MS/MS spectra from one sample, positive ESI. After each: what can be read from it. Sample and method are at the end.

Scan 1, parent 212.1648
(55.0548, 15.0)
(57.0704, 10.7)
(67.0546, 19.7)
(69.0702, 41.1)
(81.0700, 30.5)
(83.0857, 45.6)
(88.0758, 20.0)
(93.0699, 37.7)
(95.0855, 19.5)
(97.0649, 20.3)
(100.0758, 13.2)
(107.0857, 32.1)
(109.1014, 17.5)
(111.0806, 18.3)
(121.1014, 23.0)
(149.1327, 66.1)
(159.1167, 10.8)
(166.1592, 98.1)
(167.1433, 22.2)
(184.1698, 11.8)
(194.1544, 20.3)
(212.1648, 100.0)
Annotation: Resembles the [M+H-H2O]+ spectrum of Dodecanedioic acid (O=C(O)CCCCCCCCCCC(=O)O, m/z 213.1485); the precursor differs by +HN -O. Ion formula C12H22NO2+. Treat the relationship as a lead only. RT 211 s.
Annotated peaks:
- m/z 212.1648 C12H22NO2+ precursor
- m/z 167.1433 C11H19O+ (loss of CH3NO)
- m/z 166.1592 C11H20N+ (loss of CH2O2)
- m/z 159.1167 C12H15+ (loss of 2 H2O + NH3)
- m/z 149.1327 C11H17+ (loss of CH5NO2)
- m/z 121.1014 C9H13+ (loss of C3H9NO2)
- m/z 111.0806 C7H11O+ (loss of C5H11NO)
- m/z 109.1014 C8H13+ (loss of C4H9NO2)
- m/z 107.0857 C8H11+ (loss of C4H11NO2)
- m/z 97.0649 C6H9O+ (loss of C6H13NO)
- m/z 95.0855 C7H11+ (loss of C5H11NO2)
- m/z 93.0699 C7H9+ (loss of C5H13NO2)
- m/z 88.0758 C4H10NO+ (loss of C8H12O)
- m/z 83.0857 C6H11+ (loss of C6H11NO2)
- m/z 81.0700 C6H9+ (loss of C6H13NO2)
- m/z 69.0702 C5H9+ (loss of C7H13NO2)
- m/z 67.0546 C5H7+ (loss of C7H15NO2)
- m/z 57.0704 C4H9+ (loss of C8H13NO2)
- m/z 55.0548 C4H7+ (loss of C8H15NO2)

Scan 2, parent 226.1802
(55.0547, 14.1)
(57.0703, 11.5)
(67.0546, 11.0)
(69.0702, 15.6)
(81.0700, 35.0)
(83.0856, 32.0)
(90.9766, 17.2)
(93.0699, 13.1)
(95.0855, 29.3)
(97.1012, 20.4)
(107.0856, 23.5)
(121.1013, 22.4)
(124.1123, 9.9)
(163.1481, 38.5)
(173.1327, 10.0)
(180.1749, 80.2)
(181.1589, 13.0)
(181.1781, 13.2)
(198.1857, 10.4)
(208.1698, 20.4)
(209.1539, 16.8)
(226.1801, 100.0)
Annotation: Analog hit: FA 13:1;O2 | [M+H-H2O]+ | delta -0.9840 | +HN -O. Ion formula C13H24NO2+. Suggests O replaced by NH (such as acid to amide). The scaffold is a hypothesis. RT 228 s.
Annotated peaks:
- m/z 226.1801 C13H24NO2+ precursor
- m/z 181.1589 C12H21O+ (loss of CH3NO)
- m/z 180.1749 C12H22N+ (loss of CH2O2)
- m/z 163.1481 C12H19+ (loss of CH5NO2)
- m/z 124.1123 C8H14N+ (loss of C5H10O2)
- m/z 121.1013 C9H13+ (loss of C4H11NO2)
- m/z 107.0856 C8H11+ (loss of C5H13NO2)
- m/z 97.1012 C7H13+ (loss of C6H11NO2)
- m/z 95.0855 C7H11+ (loss of C6H13NO2)
- m/z 93.0699 C7H9+ (loss of C6H15NO2)
- m/z 83.0856 C6H11+ (loss of C7H13NO2)
- m/z 81.0700 C6H9+ (loss of C7H15NO2)
- m/z 69.0702 C5H9+ (loss of C8H15NO2)
- m/z 67.0546 C5H7+ (loss of C8H17NO2)
- m/z 57.0703 C4H9+ (loss of C9H15NO2)
- m/z 55.0547 C4H7+ (loss of C9H17NO2)

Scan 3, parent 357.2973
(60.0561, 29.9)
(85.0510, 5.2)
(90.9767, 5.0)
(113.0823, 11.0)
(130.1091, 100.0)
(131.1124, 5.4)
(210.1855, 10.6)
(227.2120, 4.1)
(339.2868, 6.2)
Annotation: Not annotated. RT 197 s.
